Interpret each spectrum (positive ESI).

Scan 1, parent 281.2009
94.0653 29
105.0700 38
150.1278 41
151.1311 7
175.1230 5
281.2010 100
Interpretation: Likely formula C19H24N2 ([M+H]+, ion C19H25N2+). Retention 9.5 min.
Peaks: 281.2010: C19H25N2+ precursor | 175.1230: C11H15N2+ | 150.1278: C10H16N+ | 105.0700: C8H9+ | 94.0653: C6H8N+

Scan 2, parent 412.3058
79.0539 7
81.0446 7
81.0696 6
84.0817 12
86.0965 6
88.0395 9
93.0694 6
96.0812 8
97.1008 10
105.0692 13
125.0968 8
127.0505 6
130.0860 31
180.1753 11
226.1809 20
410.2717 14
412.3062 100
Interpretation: The ion is C23H42NO5+. Retention 9.5 min.
Peaks: 412.3062: C23H42NO5+ precursor | 226.1809: C13H24NO2+ | 180.1753: C12H22N+ | 130.0860: C6H12NO2+ | 125.0968: C8H13O+ | 105.0692: C8H9+ | 97.1008: C7H13+ | 96.0812: C6H10N+ | 93.0694: C7H9+ | 88.0395: C3H6NO2+ | 86.0965: C5H12N+ | 84.0817: C5H10N+ | 81.0696: C6H9+ | 79.0539: C6H7+

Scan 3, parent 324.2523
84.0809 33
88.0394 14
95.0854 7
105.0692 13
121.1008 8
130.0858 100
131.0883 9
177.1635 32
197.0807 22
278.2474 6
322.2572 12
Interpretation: Tentative composition C19H34NO3+. Retention 9.5 min.
Peaks: 278.2474: C18H32NO+ | 177.1635: C13H21+ | 130.0858: C6H12NO2+ | 121.1008: C9H13+ | 105.0692: C8H9+ | 95.0854: C7H11+ | 88.0394: C3H6NO2+ | 84.0809: C5H10N+

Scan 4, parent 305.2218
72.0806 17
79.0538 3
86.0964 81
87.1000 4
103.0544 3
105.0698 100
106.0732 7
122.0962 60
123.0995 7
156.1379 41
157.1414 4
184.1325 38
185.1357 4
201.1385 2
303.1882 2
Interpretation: Likely formula C18H28N2O2 ([M+H]+, ion C18H29N2O2+). Retention 9.2 min.
Peaks: 184.1325: C10H18NO2+ | 156.1379: C9H18NO+ | 122.0962: C8H12N+ | 105.0698: C8H9+ | 86.0964: C5H12N+ | 72.0806: C4H10N+
Structure candidates for C18H28N2O2 [M+H]+, most likely first: 2-(butanoylamino)-4-methyl-N-(2-phenylethyl)pentanamide, CCCC(=O)NC(CC(C)C)C(=O)NCCc1ccccc1, p=13% | CCCC(=O)NC(C(=O)NCCc1ccccc1)C(C)CC (in silico), p=4% | not listed, p=83%

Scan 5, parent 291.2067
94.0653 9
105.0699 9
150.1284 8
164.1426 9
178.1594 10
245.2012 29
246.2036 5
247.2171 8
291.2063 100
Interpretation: The ion is C17H27N2O2+. Retention 9.1 min.
Peaks: 291.2063: C17H27N2O2+ precursor | 247.2171: C16H27N2+ | 245.2012: C16H25N2+ | 178.1594: C12H20N+ | 164.1426: C11H18N+ | 150.1284: C10H16N+ | 105.0699: C8H9+ | 94.0653: C6H8N+

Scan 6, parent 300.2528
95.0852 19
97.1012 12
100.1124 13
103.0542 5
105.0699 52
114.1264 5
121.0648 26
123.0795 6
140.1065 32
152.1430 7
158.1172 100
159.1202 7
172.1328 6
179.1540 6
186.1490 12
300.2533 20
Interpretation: Tentative composition C17H34NO3+. Retention 9.1 min.
Peaks: 300.2533: C17H34NO3+ precursor | 186.1490: C10H20NO2+ | 172.1328: C9H18NO2+ | 158.1172: C8H16NO2+ | 152.1430: C10H18N+ | 140.1065: C8H14NO+ | 123.0795: C8H11O+ | 121.0648: C8H9O+ | 105.0699: C8H9+ | 103.0542: C8H7+ | 100.1124: C6H14N+ | 97.1012: C7H13+ | 95.0852: C7H11+

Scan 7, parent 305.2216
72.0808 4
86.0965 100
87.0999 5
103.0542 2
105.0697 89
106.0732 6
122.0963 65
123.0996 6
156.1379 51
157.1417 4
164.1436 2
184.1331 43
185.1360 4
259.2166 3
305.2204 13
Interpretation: Likely formula C18H28N2O2 ([M+H]+, ion C18H29N2O2+). Retention 9.5 min.
Peaks: 305.2204: C18H29N2O2+ precursor | 184.1331: C10H18NO2+ | 156.1379: C9H18NO+ | 122.0963: C8H12N+ | 105.0697: C8H9+ | 86.0965: C5H12N+
Structure candidates for C18H28N2O2 [M+H]+, most likely first: 2-(butanoylamino)-4-methyl-N-(2-phenylethyl)pentanamide, CCCC(=O)NC(CC(C)C)C(=O)NCCc1ccccc1, p=13% | CCCC(=O)NC(C(=O)NCCc1ccccc1)C(C)CC (in silico), p=4% | not listed, p=83%

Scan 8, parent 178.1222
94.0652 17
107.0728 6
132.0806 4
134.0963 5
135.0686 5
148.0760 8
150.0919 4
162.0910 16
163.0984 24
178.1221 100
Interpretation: Likely formula C11H15NO ([M+H]+, ion C11H16NO+). Retention 9.2 min.
Peaks: 178.1221: C11H16NO+ precursor | 163.0984: C10H13NO+• | 162.0910: C10H12NO+ | 150.0919: C9H12NO+ | 148.0760: C9H10NO+ | 135.0686: C8H9NO+• | 134.0963: C9H12N+ | 132.0806: C9H10N+ | 107.0728: C7H9N+• | 94.0652: C6H8N+

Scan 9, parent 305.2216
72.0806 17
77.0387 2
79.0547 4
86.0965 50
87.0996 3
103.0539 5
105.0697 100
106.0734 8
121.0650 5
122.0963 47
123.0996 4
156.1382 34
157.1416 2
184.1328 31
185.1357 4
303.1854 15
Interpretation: Likely formula C18H28N2O2 ([M+H]+, ion C18H29N2O2+). Retention 9.1 min.
Peaks: 184.1328: C10H18NO2+ | 156.1382: C9H18NO+ | 122.0963: C8H12N+ | 121.0650: C8H9O+ | 105.0697: C8H9+ | 103.0539: C8H7+ | 86.0965: C5H12N+ | 79.0547: C6H7+ | 72.0806: C4H10N+
Structure candidates for C18H28N2O2 [M+H]+, most likely first: 2-(butanoylamino)-4-methyl-N-(2-phenylethyl)pentanamide, CCCC(=O)NC(CC(C)C)C(=O)NCCc1ccccc1, p=13% | CCCC(=O)NC(C(=O)NCCc1ccccc1)C(C)CC (in silico), p=4% | not listed, p=83%

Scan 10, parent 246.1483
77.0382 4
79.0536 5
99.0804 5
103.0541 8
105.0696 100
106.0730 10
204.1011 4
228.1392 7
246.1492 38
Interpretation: The ion is C15H20NO2+. Retention 9.2 min.
Peaks: 246.1492: C15H20NO2+ precursor | 228.1392: C15H18NO+ | 204.1011: C12H14NO2+ | 105.0696: C8H9+ | 103.0541: C8H7+ | 99.0804: C6H11O+ | 79.0536: C6H7+ | 77.0382: C6H5+

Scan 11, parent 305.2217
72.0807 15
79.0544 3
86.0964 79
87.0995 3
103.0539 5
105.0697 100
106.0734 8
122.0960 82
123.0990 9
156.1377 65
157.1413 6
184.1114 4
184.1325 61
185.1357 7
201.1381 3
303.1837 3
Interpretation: Likely formula C18H28N2O2 ([M+H]+, ion C18H29N2O2+). Retention 9.3 min.
Peaks: 184.1325: C10H18NO2+ | 156.1377: C9H18NO+ | 122.0960: C8H12N+ | 105.0697: C8H9+ | 103.0539: C8H7+ | 86.0964: C5H12N+ | 72.0807: C4H10N+
Structure candidates for C18H28N2O2 [M+H]+, most likely first: 2-(butanoylamino)-4-methyl-N-(2-phenylethyl)pentanamide, CCCC(=O)NC(CC(C)C)C(=O)NCCc1ccccc1, p=13% | CCCC(=O)NC(C(=O)NCCc1ccccc1)C(C)CC (in silico), p=4% | not listed, p=83%

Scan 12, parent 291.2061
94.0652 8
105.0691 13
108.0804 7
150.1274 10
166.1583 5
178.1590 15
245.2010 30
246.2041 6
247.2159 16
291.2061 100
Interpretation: The ion is C17H27N2O2+. Retention 9.1 min.
Peaks: 291.2061: C17H27N2O2+ precursor | 247.2159: C16H27N2+ | 245.2010: C16H25N2+ | 178.1590: C12H20N+ | 166.1583: C11H20N+ | 150.1274: C10H16N+ | 108.0804: C7H10N+ | 105.0691: C8H9+ | 94.0652: C6H8N+

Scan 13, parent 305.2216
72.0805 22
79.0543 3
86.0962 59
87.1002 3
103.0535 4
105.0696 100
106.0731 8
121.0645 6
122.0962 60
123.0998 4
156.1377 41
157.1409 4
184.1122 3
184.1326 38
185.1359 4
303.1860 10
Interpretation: Likely formula C18H28N2O2 ([M+H]+, ion C18H29N2O2+). Retention 9.1 min.
Peaks: 184.1326: C10H18NO2+ | 156.1377: C9H18NO+ | 122.0962: C8H12N+ | 121.0645: C8H9O+ | 105.0696: C8H9+ | 103.0535: C8H7+ | 86.0962: C5H12N+ | 72.0805: C4H10N+
Structure candidates for C18H28N2O2 [M+H]+, most likely first: 2-(butanoylamino)-4-methyl-N-(2-phenylethyl)pentanamide, CCCC(=O)NC(CC(C)C)C(=O)NCCc1ccccc1, p=13% | CCCC(=O)NC(C(=O)NCCc1ccccc1)C(C)CC (in silico), p=4% | not listed, p=83%

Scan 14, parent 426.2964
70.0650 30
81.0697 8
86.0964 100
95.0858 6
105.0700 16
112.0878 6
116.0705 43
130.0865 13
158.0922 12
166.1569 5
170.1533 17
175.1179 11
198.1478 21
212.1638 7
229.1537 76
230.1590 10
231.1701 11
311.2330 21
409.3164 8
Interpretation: Likely formula C22H39N3O5 ([M+H]+, ion C22H40N3O5+). Retention 9.2 min.
Peaks: 311.2330: C17H31N2O3+ | 231.1701: C11H23N2O3+ | 229.1537: C11H21N2O3+ | 212.1638: C12H22NO2+ | 198.1478: C11H20NO2+ | 170.1533: C10H20NO+ | 158.0922: C6H12N3O2+ | 130.0865: C6H12NO2+ | 116.0705: C5H10NO2+ | 112.0878: C5H10N3+ | 105.0700: C8H9+ | 95.0858: C7H11+ | 86.0964: C5H12N+ | 81.0697: C6H9+ | 70.0650: C4H8N+

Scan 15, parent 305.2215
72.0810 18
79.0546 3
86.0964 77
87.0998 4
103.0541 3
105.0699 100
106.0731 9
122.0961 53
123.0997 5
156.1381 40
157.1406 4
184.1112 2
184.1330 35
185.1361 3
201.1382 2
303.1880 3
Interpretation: Likely formula C18H28N2O2 ([M+H]+, ion C18H29N2O2+). Retention 9.2 min.
Peaks: 184.1330: C10H18NO2+ | 156.1381: C9H18NO+ | 122.0961: C8H12N+ | 105.0699: C8H9+ | 86.0964: C5H12N+ | 72.0810: C4H10N+
Structure candidates for C18H28N2O2 [M+H]+, most likely first: 2-(butanoylamino)-4-methyl-N-(2-phenylethyl)pentanamide, CCCC(=O)NC(CC(C)C)C(=O)NCCc1ccccc1, p=13% | CCCC(=O)NC(C(=O)NCCc1ccccc1)C(C)CC (in silico), p=4% | not listed, p=83%

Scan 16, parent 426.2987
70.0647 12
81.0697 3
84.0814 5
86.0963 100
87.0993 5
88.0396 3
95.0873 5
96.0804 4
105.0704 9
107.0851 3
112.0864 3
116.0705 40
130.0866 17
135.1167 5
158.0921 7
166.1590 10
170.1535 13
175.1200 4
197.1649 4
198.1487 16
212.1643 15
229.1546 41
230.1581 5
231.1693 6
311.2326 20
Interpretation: Likely formula C22H39N3O5 ([M+H]+, ion C22H40N3O5+). Retention 9.2 min.
Peaks: 311.2326: C17H31N2O3+ | 231.1693: C11H23N2O3+ | 229.1546: C11H21N2O3+ | 212.1643: C12H22NO2+ | 198.1487: C11H20NO2+ | 197.1649: C11H21N2O+ | 170.1535: C10H20NO+ | 166.1590: C11H20N+ | 158.0921: C6H12N3O2+ | 135.1167: C10H15+ | 130.0866: C6H12NO2+ | 116.0705: C5H10NO2+ | 105.0704: C8H9+ | 86.0963: C5H12N+ | 84.0814: C5H10N+ | 70.0647: C4H8N+

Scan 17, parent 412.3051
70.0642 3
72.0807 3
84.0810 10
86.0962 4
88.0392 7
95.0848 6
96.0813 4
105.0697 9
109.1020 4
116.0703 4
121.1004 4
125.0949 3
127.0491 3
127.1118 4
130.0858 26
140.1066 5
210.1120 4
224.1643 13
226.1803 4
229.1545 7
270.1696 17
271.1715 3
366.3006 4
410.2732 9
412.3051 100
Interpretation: Ion C23H42NO5+; neutral C23H41NO5, RDBE 4; structure open. Retention 9.2 min.
Peaks: 412.3051: C23H42NO5+ precursor | 366.3006: C22H40NO3+ | 270.1696: C14H24NO4+ | 226.1803: C13H24NO2+ | 224.1643: C13H22NO2+ | 210.1120: C11H16NO3+ | 140.1066: C8H14NO+ | 130.0858: C6H12NO2+ | 127.1118: C8H15O+ | 121.1004: C9H13+ | 116.0703: C5H10NO2+ | 109.1020: C8H13+ | 105.0697: C8H9+ | 96.0813: C6H10N+ | 95.0848: C7H11+ | 88.0392: C3H6NO2+ | 86.0962: C5H12N+ | 84.0810: C5H10N+ | 72.0807: C4H10N+ | 70.0642: C4H8N+

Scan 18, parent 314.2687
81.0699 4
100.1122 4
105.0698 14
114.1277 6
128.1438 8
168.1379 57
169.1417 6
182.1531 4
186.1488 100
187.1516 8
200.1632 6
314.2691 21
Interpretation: Likely formula C18H35NO3 ([M+H]+, ion C18H36NO3+). Retention 9.3 min.
Peaks: 314.2691: C18H36NO3+ precursor | 186.1488: C10H20NO2+ | 182.1531: C11H20NO+ | 168.1379: C10H18NO+ | 128.1438: C8H18N+ | 114.1277: C7H16N+ | 105.0698: C8H9+ | 81.0699: C6H9+

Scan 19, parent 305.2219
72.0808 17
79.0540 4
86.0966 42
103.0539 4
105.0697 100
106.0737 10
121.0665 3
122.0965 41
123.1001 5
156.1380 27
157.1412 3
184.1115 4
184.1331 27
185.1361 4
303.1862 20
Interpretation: Likely formula C18H28N2O2 ([M+H]+, ion C18H29N2O2+). Retention 9.1 min.
Peaks: 184.1331: C10H18NO2+ | 156.1380: C9H18NO+ | 122.0965: C8H12N+ | 105.0697: C8H9+ | 86.0966: C5H12N+ | 79.0540: C6H7+ | 72.0808: C4H10N+
Structure candidates for C18H28N2O2 [M+H]+, most likely first: 2-(butanoylamino)-4-methyl-N-(2-phenylethyl)pentanamide, CCCC(=O)NC(CC(C)C)C(=O)NCCc1ccccc1, p=13% | CCCC(=O)NC(C(=O)NCCc1ccccc1)C(C)CC (in silico), p=4% | not listed, p=83%

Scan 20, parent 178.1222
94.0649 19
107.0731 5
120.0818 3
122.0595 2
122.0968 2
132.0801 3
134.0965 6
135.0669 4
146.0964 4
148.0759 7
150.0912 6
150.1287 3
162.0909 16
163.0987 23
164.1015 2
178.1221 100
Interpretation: Likely formula C11H15NO ([M+H]+, ion C11H16NO+). Retention 9.2 min.
Peaks: 178.1221: C11H16NO+ precursor | 163.0987: C10H13NO+• | 162.0909: C10H12NO+ | 150.1287: C10H16N+ | 150.0912: C9H12NO+ | 148.0759: C9H10NO+ | 146.0964: C10H12N+ | 135.0669: C8H9NO+• | 134.0965: C9H12N+ | 132.0801: C9H10N+ | 122.0968: C8H12N+ | 122.0595: C7H8NO+ | 120.0818: C8H10N+ | 107.0731: C7H9N+• | 94.0649: C6H8N+

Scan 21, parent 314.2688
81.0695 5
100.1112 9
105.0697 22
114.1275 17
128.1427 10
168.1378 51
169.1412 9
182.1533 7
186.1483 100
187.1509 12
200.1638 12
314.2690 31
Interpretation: Likely formula C18H35NO3 ([M+H]+, ion C18H36NO3+). Retention 9.3 min.
Peaks: 314.2690: C18H36NO3+ precursor | 200.1638: C11H22NO2+ | 186.1483: C10H20NO2+ | 182.1533: C11H20NO+ | 168.1378: C10H18NO+ | 128.1427: C8H18N+ | 114.1275: C7H16N+ | 105.0697: C8H9+ | 100.1112: C6H14N+ | 81.0695: C6H9+

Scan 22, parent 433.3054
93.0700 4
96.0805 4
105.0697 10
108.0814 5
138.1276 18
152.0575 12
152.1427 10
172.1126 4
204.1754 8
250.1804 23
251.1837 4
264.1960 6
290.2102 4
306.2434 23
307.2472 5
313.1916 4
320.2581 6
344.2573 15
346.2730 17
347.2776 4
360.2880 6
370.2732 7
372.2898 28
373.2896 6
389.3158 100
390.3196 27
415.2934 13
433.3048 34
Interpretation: The ion is C25H41N2O4+. Retention 9.2 min.
Peaks: 433.3048: C25H41N2O4+ precursor | 415.2934: C25H39N2O3+ | 389.3158: C24H41N2O2+ | 372.2898: C24H38NO2+ | 370.2732: C24H36NO2+ | 360.2880: C23H38NO2+ | 346.2730: C22H36NO2+ | 344.2573: C22H34NO2+ | 320.2581: C20H34NO2+ | 306.2434: C19H32NO2+ | 290.2102: C18H28NO2+ | 264.1960: C16H26NO2+ | 250.1804: C15H24NO2+ | 204.1754: C14H22N+ | 152.1427: C10H18N+ | 152.0575: C7H8N2O2+• | 138.1276: C9H16N+ | 108.0814: C7H10N+ | 105.0697: C8H9+

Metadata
Sample origin: Pseudoalteromonas
Acquired on: impact II
Preparation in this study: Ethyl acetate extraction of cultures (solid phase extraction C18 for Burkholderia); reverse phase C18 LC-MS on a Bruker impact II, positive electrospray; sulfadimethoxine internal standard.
Extract: dried (lyophilized) material
Material: bacterial culture from coral isolate
Keywords: microbeMAAST, Burkholderia, Virbrio
Accession: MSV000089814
